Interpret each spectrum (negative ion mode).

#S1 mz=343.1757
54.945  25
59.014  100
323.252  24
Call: The ion is C17H27O7-. (p = 0.91). Retention time: 14.0 min. Collision energy 30.

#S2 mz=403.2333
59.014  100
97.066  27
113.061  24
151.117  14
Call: Peaks explained: 113.061 C6H9O2-, 97.066 C6H9O-, 59.014 C2H3O2-. The ion is C20H35O8-. (p = 0.98). Retention time: 14.0 min. Collision energy 30.

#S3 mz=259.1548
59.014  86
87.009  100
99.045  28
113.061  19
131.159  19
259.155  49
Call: Main product ions: 113.061 C6H9O2-, 99.045 C5H7O2-, 87.009 C3H3O3-, 59.014 C2H3O2-. The ion is C13H23O5-. (p = 0.99). Retention time: 14.0 min. Collision energy 30.

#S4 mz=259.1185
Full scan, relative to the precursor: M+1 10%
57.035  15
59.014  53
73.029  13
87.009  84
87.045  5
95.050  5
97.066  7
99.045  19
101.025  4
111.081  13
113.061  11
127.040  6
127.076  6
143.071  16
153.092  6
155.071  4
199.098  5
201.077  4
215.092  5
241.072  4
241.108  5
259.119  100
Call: Assigned ions: 87.009 C3H3O3-, 59.014 C2H3O2-. The ion is C12H19O6-. (p = 0.99). Retention time: 14.0 min. Collision energy 30.

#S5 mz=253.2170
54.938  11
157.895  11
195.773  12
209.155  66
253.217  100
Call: The ion is C16H29O2-. May be an in-source fragment. (p = 0.96). Retention time: 14.0 min. Collision energy 30.

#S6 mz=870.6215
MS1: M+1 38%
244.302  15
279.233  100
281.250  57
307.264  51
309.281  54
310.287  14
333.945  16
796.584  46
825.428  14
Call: Assigned ions: 309.281 C20H37O2-, 307.264 C20H35O2-, 279.233 C18H31O2-. Lipid: PC 38:3 (C46H86NO8P, [M+CH3COO]-). Retention time: 14.0 min. Collision energy 30.

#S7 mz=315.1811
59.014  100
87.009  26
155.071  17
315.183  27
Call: The ion is C16H27O6-. (p = 0.97). Retention time: 14.0 min. Collision energy 30.

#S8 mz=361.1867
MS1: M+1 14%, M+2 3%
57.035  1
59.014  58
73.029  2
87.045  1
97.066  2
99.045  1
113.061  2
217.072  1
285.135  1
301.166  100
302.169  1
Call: Assigned ions: 301.166 C15H25O6-, 59.014 C2H3O2-. The ion is C17H29O8-. (p = 0.94). Retention time: 14.0 min. Collision energy 30.

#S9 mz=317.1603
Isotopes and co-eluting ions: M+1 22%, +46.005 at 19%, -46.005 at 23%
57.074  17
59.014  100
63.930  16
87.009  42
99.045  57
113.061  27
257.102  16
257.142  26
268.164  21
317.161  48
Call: Peaks explained: 99.045 C5H7O2-, 87.009 C3H3O3-, 59.014 C2H3O2-. The ion is C15H25O7-. (p = 0.92). Retention time: 14.0 min. Collision energy 30.

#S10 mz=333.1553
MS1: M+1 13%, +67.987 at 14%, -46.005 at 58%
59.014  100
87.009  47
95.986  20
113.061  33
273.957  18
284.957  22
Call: Fragments: 113.061 C6H9O2-, 87.009 C3H3O3-, 59.014 C2H3O2-. The ion is C15H25O8-. (p = 0.93). Retention time: 14.0 min. Collision energy 30.

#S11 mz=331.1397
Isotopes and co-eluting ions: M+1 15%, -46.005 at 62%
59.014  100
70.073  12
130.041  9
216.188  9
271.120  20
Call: Assigned ions: 271.120 C13H19O6-, 59.014 C2H3O2-. The ion is C15H23O8-. (p = 0.94). Retention time: 14.0 min. Collision energy 30.

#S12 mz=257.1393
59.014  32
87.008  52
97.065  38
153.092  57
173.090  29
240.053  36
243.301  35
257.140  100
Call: Assigned ions: 153.092 C9H13O2-, 87.008 C3H3O3-. The ion is C13H21O5-. (p = 0.97). Retention time: 14.0 min. Collision energy 30.

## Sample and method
Organism: Caenorhabditis elegans
MS platform: Thermo Orbitrap ID-X Tribrid
Time: day 1 adult
Medium: NGM plates with OP50, 51 mM NaCl
Method: negative mode lipidomics, C18
Material: whole worms (day 1 adults)
Genotype: wild type
Sample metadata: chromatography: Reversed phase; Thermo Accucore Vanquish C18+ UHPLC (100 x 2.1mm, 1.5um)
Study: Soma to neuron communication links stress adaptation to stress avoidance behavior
